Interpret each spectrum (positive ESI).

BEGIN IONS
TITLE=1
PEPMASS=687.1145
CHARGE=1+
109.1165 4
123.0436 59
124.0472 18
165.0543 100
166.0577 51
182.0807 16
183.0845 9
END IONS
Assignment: No annotation. Observed at 102 s.

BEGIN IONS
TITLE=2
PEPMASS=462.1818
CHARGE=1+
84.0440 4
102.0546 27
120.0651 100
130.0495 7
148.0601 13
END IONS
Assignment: Precursor ion composition C16H32NO14+; no structure assigned. Observed at 103 s.

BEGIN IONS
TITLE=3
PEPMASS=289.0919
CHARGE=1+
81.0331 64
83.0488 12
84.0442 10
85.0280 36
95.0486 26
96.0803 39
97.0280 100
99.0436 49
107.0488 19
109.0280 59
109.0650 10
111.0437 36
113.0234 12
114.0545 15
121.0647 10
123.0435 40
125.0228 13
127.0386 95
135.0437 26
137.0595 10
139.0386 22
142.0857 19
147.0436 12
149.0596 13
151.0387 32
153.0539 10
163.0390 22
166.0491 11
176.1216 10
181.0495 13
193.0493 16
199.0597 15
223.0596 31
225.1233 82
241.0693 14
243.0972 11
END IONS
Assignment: Composition C12H17O8+; not identified further. Observed at 104 s.

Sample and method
Sample origin: Sorghum bicolor
MS platform: Orbitrap Fusion
Sample: material: root; strain: accession PI56; method: HSS T3 reversed-phase LC, positive ESI, Orbitrap Fusion
Dataset: Sorghum Root Metabolomics
